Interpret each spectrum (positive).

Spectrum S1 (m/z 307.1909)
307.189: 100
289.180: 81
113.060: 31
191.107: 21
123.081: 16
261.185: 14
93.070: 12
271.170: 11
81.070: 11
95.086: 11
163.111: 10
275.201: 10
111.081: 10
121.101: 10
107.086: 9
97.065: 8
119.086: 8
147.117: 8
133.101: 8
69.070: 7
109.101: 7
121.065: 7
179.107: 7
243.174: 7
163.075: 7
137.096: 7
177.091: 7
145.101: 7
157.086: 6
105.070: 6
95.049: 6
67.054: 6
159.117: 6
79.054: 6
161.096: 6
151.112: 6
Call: Composition C18H27O4+; not identified further. RT 8.0 min.
Peak assignments: 67.054 C5H7+ | 69.070 C5H9+ | 79.054 C6H7+ | 81.070 C6H9+ | 93.070 C7H9+ | 95.049 C6H7O+ | 95.086 C7H11+ | 97.065 C6H9O+ | 105.070 C8H9+ | 107.086 C8H11+ | 109.101 C8H13+ | 111.081 C7H11O+ | 113.060 C6H9O2+ | 119.086 C9H11+ | 121.065 C8H9O+ | 133.101 C10H13+ | 145.101 C11H13+ | 147.117 C11H15+ | 151.112 C10H15O+ | 157.086 C8H13O3+ | 159.117 C12H15+ | 161.096 C11H13O+ | 163.075 C10H11O2+ | 163.111 C11H15O+ | 177.091 C11H13O2+ | 179.107 C11H15O2+ | 191.107 C12H15O2+ | 243.174 C17H23O+ | 261.185 C17H25O2+ | 271.170 C18H23O2+ | 289.180 C18H25O3+ | 307.189 precursor

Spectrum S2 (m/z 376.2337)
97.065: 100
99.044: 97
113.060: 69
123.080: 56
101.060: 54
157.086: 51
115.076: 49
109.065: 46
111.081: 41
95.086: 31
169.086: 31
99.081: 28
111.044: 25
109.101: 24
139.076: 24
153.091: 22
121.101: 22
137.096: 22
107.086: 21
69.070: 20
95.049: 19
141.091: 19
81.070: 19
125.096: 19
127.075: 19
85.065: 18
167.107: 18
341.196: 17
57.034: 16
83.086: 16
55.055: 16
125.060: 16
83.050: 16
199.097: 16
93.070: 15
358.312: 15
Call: Ion C18H34NO7+, likely [M+NH4]+ of C18H30O7; structure open. RT 8.0 min.
Peak assignments: 55.055 C4H7+ | 57.034 C3H5O+ | 69.070 C5H9+ | 81.070 C6H9+ | 83.050 C5H7O+ | 83.086 C6H11+ | 85.065 C5H9O+ | 93.070 C7H9+ | 95.049 C6H7O+ | 95.086 C7H11+ | 97.065 C6H9O+ | 99.044 C5H7O2+ | 99.081 C6H11O+ | 101.060 C5H9O2+ | 107.086 C8H11+ | 109.065 C7H9O+ | 109.101 C8H13+ | 111.044 C6H7O2+ | 111.081 C7H11O+ | 113.060 C6H9O2+ | 115.076 C6H11O2+ | 125.060 C7H9O2+ | 127.075 C7H11O2+ | 139.076 C8H11O2+ | 141.091 C8H13O2+ | 153.091 C9H13O2+ | 157.086 C8H13O3+ | 167.107 C10H15O2+ | 169.086 C9H13O3+ | 199.097 C10H15O4+ | 341.196 C18H29O6+

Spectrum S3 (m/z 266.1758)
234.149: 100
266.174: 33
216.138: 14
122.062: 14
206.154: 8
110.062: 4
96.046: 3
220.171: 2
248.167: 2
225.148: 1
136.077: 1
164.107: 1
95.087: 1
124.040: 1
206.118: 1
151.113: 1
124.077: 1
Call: Composition C15H24NO3+; not identified further. RT 7.9 min.
Peak assignments: 206.154 C13H20NO+ | 216.138 C14H18NO+ | 234.149 C14H20NO2+ | 266.174 precursor

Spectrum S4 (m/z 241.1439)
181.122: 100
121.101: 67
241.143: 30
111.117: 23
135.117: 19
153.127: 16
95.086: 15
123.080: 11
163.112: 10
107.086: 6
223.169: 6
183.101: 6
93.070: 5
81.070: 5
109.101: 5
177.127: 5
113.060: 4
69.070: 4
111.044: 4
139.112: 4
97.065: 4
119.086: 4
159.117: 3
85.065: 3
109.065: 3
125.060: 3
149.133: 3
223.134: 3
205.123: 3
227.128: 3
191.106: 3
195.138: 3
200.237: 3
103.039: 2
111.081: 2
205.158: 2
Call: Ion C13H21O4+, likely [M+H]+ of C13H20O4; structure open. RT 8.3 min.
Peak assignments: 69.070 C5H9+ | 81.070 C6H9+ | 93.070 C7H9+ | 95.086 C7H11+ | 107.086 C8H11+ | 109.101 C8H13+ | 111.117 C8H15+ | 113.060 C6H9O2+ | 135.117 C10H15+ | 153.127 C10H17O+ | 163.112 C11H15O+ | 177.127 C12H17O+ | 181.122 C11H17O2+ | 183.101 C10H15O3+ | 241.143 precursor

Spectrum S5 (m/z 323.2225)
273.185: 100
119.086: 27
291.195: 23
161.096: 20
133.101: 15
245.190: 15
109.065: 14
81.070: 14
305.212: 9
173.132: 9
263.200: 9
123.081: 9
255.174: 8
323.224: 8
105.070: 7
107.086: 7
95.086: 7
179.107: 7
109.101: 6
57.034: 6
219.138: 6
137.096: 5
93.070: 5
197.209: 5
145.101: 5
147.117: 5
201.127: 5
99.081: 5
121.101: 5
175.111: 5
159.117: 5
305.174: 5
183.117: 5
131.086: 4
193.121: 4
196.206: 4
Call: Composition C19H31O4+; not identified further. RT 8.2 min.
Peak assignments: 57.034 C3H5O+ | 81.070 C6H9+ | 93.070 C7H9+ | 95.086 C7H11+ | 99.081 C6H11O+ | 105.070 C8H9+ | 107.086 C8H11+ | 109.065 C7H9O+ | 109.101 C8H13+ | 119.086 C9H11+ | 131.086 C10H11+ | 133.101 C10H13+ | 145.101 C11H13+ | 147.117 C11H15+ | 159.117 C12H15+ | 161.096 C11H13O+ | 173.132 C13H17+ | 175.111 C12H15O+ | 179.107 C11H15O2+ | 219.138 C14H19O2+ | 245.190 C17H25O+ | 255.174 C18H23O+ | 263.200 C17H27O2+ | 273.185 C18H25O2+ | 291.195 C18H27O3+ | 305.212 C19H29O3+ | 323.224 precursor

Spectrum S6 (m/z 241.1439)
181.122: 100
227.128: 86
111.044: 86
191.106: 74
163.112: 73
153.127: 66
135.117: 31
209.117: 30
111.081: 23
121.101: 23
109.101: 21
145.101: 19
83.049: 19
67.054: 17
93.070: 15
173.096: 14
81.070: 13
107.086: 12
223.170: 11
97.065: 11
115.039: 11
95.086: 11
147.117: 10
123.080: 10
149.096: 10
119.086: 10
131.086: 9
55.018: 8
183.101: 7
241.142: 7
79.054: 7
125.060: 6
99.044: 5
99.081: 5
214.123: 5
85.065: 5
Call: Composition C13H21O4+; not identified further. RT 8.1 min.
Peak assignments: 55.018 C3H3O+ | 67.054 C5H7+ | 79.054 C6H7+ | 81.070 C6H9+ | 83.049 C5H7O+ | 85.065 C5H9O+ | 93.070 C7H9+ | 95.086 C7H11+ | 97.065 C6H9O+ | 99.044 C5H7O2+ | 99.081 C6H11O+ | 107.086 C8H11+ | 109.101 C8H13+ | 111.044 C6H7O2+ | 111.081 C7H11O+ | 115.039 C5H7O3+ | 119.086 C9H11+ | 125.060 C7H9O2+ | 131.086 C10H11+ | 135.117 C10H15+ | 145.101 C11H13+ | 147.117 C11H15+ | 149.096 C10H13O+ | 153.127 C10H17O+ | 163.112 C11H15O+ | 173.096 C12H13O+ | 181.122 C11H17O2+ | 183.101 C10H15O3+ | 191.106 C12H15O2+ | 209.117 C12H17O3+ | 227.128 C12H19O4+ | 241.142 precursor

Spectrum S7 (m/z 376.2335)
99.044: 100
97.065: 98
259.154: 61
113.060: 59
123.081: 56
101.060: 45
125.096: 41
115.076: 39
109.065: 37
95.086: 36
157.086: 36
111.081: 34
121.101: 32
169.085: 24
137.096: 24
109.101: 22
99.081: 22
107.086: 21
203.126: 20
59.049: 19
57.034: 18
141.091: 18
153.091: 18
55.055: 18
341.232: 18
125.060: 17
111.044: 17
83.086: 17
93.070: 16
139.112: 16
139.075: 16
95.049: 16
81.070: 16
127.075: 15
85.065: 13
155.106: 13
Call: Ion C18H34NO7+, likely [M+NH4]+ of C18H30O7; structure open. RT 8.2 min.
Peak assignments: 55.055 C4H7+ | 57.034 C3H5O+ | 59.049 C3H7O+ | 81.070 C6H9+ | 83.086 C6H11+ | 85.065 C5H9O+ | 93.070 C7H9+ | 95.049 C6H7O+ | 95.086 C7H11+ | 97.065 C6H9O+ | 99.044 C5H7O2+ | 99.081 C6H11O+ | 101.060 C5H9O2+ | 107.086 C8H11+ | 109.065 C7H9O+ | 109.101 C8H13+ | 111.044 C6H7O2+ | 111.081 C7H11O+ | 113.060 C6H9O2+ | 115.076 C6H11O2+ | 125.060 C7H9O2+ | 127.075 C7H11O2+ | 139.075 C8H11O2+ | 139.112 C9H15O+ | 141.091 C8H13O2+ | 153.091 C9H13O2+ | 155.106 C9H15O2+ | 157.086 C8H13O3+ | 169.085 C9H13O3+ | 259.154 C13H23O5+

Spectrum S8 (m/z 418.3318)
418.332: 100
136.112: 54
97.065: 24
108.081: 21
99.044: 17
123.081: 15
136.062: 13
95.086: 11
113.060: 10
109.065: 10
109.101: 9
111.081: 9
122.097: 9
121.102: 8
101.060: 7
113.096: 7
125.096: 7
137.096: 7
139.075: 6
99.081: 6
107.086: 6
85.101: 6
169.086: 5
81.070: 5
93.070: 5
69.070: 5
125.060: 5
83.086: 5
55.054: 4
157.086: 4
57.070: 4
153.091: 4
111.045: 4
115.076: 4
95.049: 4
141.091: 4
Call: Level 4: C26H44NO3+. RT 8.2 min.
Peak assignments: 55.054 C4H7+ | 57.070 C4H9+ | 69.070 C5H9+ | 81.070 C6H9+ | 83.086 C6H11+ | 85.101 C6H13+ | 93.070 C7H9+ | 95.049 C6H7O+ | 95.086 C7H11+ | 97.065 C6H9O+ | 99.044 C5H7O2+ | 99.081 C6H11O+ | 101.060 C5H9O2+ | 107.086 C8H11+ | 108.081 C7H10N+ | 109.065 C7H9O+ | 109.101 C8H13+ | 111.045 C6H7O2+ | 111.081 C7H11O+ | 113.060 C6H9O2+ | 113.096 C7H13O+ | 115.076 C6H11O2+ | 122.097 C8H12N+ | 125.060 C7H9O2+ | 136.112 C9H14N+ | 139.075 C8H11O2+ | 141.091 C8H13O2+ | 153.091 C9H13O2+ | 157.086 C8H13O3+ | 169.086 C9H13O3+ | 418.332 precursor

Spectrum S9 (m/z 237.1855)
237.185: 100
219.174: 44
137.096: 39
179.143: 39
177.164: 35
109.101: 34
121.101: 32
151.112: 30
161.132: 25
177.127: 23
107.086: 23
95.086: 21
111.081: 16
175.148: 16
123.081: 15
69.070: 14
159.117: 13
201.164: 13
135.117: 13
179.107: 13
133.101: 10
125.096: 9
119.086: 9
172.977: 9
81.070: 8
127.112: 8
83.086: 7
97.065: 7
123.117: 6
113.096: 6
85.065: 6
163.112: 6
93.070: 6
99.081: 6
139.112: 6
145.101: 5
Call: Composition C15H25O2+; not identified further. RT 8.2 min.
Peak assignments: 69.070 C5H9+ | 81.070 C6H9+ | 83.086 C6H11+ | 85.065 C5H9O+ | 93.070 C7H9+ | 95.086 C7H11+ | 97.065 C6H9O+ | 99.081 C6H11O+ | 107.086 C8H11+ | 109.101 C8H13+ | 111.081 C7H11O+ | 113.096 C7H13O+ | 119.086 C9H11+ | 123.117 C9H15+ | 127.112 C8H15O+ | 133.101 C10H13+ | 135.117 C10H15+ | 139.112 C9H15O+ | 151.112 C10H15O+ | 159.117 C12H15+ | 161.132 C12H17+ | 163.112 C11H15O+ | 175.148 C13H19+ | 177.127 C12H17O+ | 177.164 C13H21+ | 179.107 C11H15O2+ | 179.143 C12H19O+ | 201.164 C15H21+ | 219.174 C15H23O+ | 237.185 precursor

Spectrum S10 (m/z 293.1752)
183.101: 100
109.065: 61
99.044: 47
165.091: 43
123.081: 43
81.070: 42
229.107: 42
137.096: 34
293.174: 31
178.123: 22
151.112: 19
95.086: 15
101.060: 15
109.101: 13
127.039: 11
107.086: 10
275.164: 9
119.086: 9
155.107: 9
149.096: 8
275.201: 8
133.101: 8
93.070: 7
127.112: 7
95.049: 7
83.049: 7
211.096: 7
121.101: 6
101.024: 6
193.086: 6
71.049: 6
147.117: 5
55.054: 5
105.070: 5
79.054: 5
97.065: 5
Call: Composition C17H25O4+; not identified further. RT 7.9 min.
Peak assignments: 55.054 C4H7+ | 71.049 C4H7O+ | 79.054 C6H7+ | 81.070 C6H9+ | 83.049 C5H7O+ | 93.070 C7H9+ | 95.049 C6H7O+ | 95.086 C7H11+ | 97.065 C6H9O+ | 99.044 C5H7O2+ | 101.024 C4H5O3+ | 101.060 C5H9O2+ | 105.070 C8H9+ | 107.086 C8H11+ | 109.065 C7H9O+ | 109.101 C8H13+ | 119.086 C9H11+ | 127.039 C6H7O3+ | 127.112 C8H15O+ | 133.101 C10H13+ | 147.117 C11H15+ | 149.096 C10H13O+ | 151.112 C10H15O+ | 155.107 C9H15O2+ | 165.091 C10H13O2+ | 183.101 C10H15O3+ | 193.086 C11H13O3+ | 211.096 C11H15O4+ | 275.164 C17H23O3+ | 293.174 precursor

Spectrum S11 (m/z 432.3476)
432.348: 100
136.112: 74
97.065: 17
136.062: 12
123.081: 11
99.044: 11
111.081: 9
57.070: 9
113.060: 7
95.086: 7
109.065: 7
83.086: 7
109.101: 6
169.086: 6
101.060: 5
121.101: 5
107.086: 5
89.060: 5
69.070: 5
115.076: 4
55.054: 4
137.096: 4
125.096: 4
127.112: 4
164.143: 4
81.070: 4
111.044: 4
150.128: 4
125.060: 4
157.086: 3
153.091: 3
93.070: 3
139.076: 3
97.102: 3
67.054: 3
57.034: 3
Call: Ion formula probably C27H46NO3+. RT 8.2 min.
Peak assignments: 55.054 C4H7+ | 57.070 C4H9+ | 69.070 C5H9+ | 81.070 C6H9+ | 83.086 C6H11+ | 93.070 C7H9+ | 95.086 C7H11+ | 97.065 C6H9O+ | 99.044 C5H7O2+ | 101.060 C5H9O2+ | 107.086 C8H11+ | 109.065 C7H9O+ | 109.101 C8H13+ | 111.044 C6H7O2+ | 111.081 C7H11O+ | 113.060 C6H9O2+ | 115.076 C6H11O2+ | 125.060 C7H9O2+ | 127.112 C8H15O+ | 136.112 C9H14N+ | 139.076 C8H11O2+ | 150.128 C10H16N+ | 153.091 C9H13O2+ | 157.086 C8H13O3+ | 164.143 C11H18N+ | 169.086 C9H13O3+ | 432.348 precursor

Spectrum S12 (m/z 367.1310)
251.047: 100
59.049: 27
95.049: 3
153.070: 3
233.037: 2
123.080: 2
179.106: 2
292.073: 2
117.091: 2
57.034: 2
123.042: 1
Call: Ion C18H24O6P+, likely [M+H]+ of C18H23O6P; structure open. RT 8.0 min.
Peak assignments: 59.049 C3H7O+ | 251.047 C12H12O4P+

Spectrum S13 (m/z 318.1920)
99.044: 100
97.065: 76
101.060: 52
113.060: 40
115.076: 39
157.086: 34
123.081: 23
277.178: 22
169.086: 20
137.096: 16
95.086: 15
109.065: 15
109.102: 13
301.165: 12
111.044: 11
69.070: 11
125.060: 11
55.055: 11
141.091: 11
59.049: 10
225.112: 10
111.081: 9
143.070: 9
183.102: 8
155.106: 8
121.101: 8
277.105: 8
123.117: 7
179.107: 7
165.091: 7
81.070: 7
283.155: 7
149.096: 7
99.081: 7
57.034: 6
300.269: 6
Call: Composition C15H28NO6+; not identified further. RT 8.3 min.
Peak assignments: 55.055 C4H7+ | 57.034 C3H5O+ | 59.049 C3H7O+ | 69.070 C5H9+ | 81.070 C6H9+ | 95.086 C7H11+ | 97.065 C6H9O+ | 99.044 C5H7O2+ | 99.081 C6H11O+ | 101.060 C5H9O2+ | 109.065 C7H9O+ | 109.102 C8H13+ | 111.044 C6H7O2+ | 111.081 C7H11O+ | 113.060 C6H9O2+ | 115.076 C6H11O2+ | 123.117 C9H15+ | 125.060 C7H9O2+ | 141.091 C8H13O2+ | 143.070 C7H11O3+ | 149.096 C10H13O+ | 155.106 C9H15O2+ | 157.086 C8H13O3+ | 165.091 C10H13O2+ | 169.086 C9H13O3+ | 183.102 C10H15O3+ | 225.112 C12H17O4+ | 283.155 C15H23O5+ | 301.165 C15H25O6+

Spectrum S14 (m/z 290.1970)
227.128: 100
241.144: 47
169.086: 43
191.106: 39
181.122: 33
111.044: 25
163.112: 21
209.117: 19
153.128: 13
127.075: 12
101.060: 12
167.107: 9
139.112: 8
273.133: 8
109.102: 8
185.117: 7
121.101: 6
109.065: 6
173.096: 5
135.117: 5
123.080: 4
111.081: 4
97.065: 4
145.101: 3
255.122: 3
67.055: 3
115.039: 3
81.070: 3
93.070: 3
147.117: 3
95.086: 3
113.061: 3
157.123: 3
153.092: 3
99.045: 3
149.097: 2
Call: Ion C14H28NO5+, likely [M+NH4]+ of C14H24O5; structure open. RT 8.1 min.
Peak assignments: 101.060 C5H9O2+ | 109.065 C7H9O+ | 109.102 C8H13+ | 111.044 C6H7O2+ | 111.081 C7H11O+ | 127.075 C7H11O2+ | 135.117 C10H15+ | 139.112 C9H15O+ | 153.128 C10H17O+ | 163.112 C11H15O+ | 173.096 C12H13O+ | 181.122 C11H17O2+ | 185.117 C10H17O3+ | 191.106 C12H15O2+ | 209.117 C12H17O3+ | 227.128 C12H19O4+ | 241.144 C13H21O4+

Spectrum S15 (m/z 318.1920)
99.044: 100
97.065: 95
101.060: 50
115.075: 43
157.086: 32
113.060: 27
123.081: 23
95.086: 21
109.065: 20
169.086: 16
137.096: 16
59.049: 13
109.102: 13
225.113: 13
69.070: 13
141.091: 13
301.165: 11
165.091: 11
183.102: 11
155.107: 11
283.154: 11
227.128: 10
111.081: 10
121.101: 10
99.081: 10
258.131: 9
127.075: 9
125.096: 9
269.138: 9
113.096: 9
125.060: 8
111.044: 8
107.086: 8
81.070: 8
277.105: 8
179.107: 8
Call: Composition C15H28NO6+; not identified further. RT 8.0 min.
Peak assignments: 59.049 C3H7O+ | 69.070 C5H9+ | 81.070 C6H9+ | 95.086 C7H11+ | 97.065 C6H9O+ | 99.044 C5H7O2+ | 99.081 C6H11O+ | 101.060 C5H9O2+ | 107.086 C8H11+ | 109.065 C7H9O+ | 109.102 C8H13+ | 111.044 C6H7O2+ | 111.081 C7H11O+ | 113.060 C6H9O2+ | 113.096 C7H13O+ | 115.075 C6H11O2+ | 125.060 C7H9O2+ | 127.075 C7H11O2+ | 141.091 C8H13O2+ | 155.107 C9H15O2+ | 157.086 C8H13O3+ | 165.091 C10H13O2+ | 169.086 C9H13O3+ | 183.102 C10H15O3+ | 225.113 C12H17O4+ | 227.128 C12H19O4+ | 269.138 C14H21O5+ | 283.154 C15H23O5+ | 301.165 C15H25O6+

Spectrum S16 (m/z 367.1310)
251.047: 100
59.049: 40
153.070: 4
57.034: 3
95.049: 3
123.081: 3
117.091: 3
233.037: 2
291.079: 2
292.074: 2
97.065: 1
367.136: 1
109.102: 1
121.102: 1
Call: Ion C18H24O6P+, likely [M+H]+ of C18H23O6P; structure open. RT 8.0 min.
Peak assignments: 59.049 C3H7O+ | 251.047 C12H12O4P+

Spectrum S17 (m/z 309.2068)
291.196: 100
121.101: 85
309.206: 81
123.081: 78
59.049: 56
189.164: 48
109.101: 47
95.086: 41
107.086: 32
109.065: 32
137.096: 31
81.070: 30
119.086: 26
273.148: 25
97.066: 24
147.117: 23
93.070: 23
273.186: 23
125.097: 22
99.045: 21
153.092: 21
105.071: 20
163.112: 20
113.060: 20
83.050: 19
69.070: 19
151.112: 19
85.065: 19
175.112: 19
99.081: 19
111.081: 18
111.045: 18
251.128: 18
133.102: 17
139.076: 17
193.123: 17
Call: Composition C18H29O4+; not identified further. RT 7.9 min.
Peak assignments: 59.049 C3H7O+ | 69.070 C5H9+ | 81.070 C6H9+ | 83.050 C5H7O+ | 85.065 C5H9O+ | 93.070 C7H9+ | 95.086 C7H11+ | 97.066 C6H9O+ | 99.045 C5H7O2+ | 99.081 C6H11O+ | 105.071 C8H9+ | 107.086 C8H11+ | 109.065 C7H9O+ | 109.101 C8H13+ | 111.045 C6H7O2+ | 111.081 C7H11O+ | 113.060 C6H9O2+ | 119.086 C9H11+ | 133.102 C10H13+ | 139.076 C8H11O2+ | 147.117 C11H15+ | 151.112 C10H15O+ | 153.092 C9H13O2+ | 163.112 C11H15O+ | 175.112 C12H15O+ | 189.164 C14H21+ | 193.123 C12H17O2+ | 251.128 C14H19O4+ | 273.186 C18H25O2+ | 291.196 C18H27O3+ | 309.206 precursor

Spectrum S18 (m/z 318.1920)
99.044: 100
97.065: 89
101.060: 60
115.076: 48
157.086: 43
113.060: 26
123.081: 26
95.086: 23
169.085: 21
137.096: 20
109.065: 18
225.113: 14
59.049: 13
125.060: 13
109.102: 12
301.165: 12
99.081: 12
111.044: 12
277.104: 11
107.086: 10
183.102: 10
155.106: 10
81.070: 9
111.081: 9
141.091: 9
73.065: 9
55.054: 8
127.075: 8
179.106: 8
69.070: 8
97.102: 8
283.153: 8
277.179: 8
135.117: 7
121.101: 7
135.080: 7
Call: Composition C15H28NO6+; not identified further. RT 8.1 min.
Peak assignments: 55.054 C4H7+ | 59.049 C3H7O+ | 69.070 C5H9+ | 73.065 C4H9O+ | 81.070 C6H9+ | 95.086 C7H11+ | 97.065 C6H9O+ | 97.102 C7H13+ | 99.044 C5H7O2+ | 99.081 C6H11O+ | 101.060 C5H9O2+ | 107.086 C8H11+ | 109.065 C7H9O+ | 109.102 C8H13+ | 111.044 C6H7O2+ | 111.081 C7H11O+ | 113.060 C6H9O2+ | 115.076 C6H11O2+ | 125.060 C7H9O2+ | 127.075 C7H11O2+ | 135.080 C9H11O+ | 135.117 C10H15+ | 141.091 C8H13O2+ | 155.106 C9H15O2+ | 157.086 C8H13O3+ | 169.085 C9H13O3+ | 183.102 C10H15O3+ | 301.165 C15H25O6+

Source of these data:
Listed for the study as a whole: environmental samples, Synechococcus
Instrument: Q Exactive
Study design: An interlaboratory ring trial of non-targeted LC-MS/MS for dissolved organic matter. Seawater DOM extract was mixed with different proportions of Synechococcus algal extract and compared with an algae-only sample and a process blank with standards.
Material: Synechococcus algae extract only
Method: positive mode, Q Exactive, MS2 DDA
Title: DOM LCMS Interlab Ring Trial - Lab 2
MassIVE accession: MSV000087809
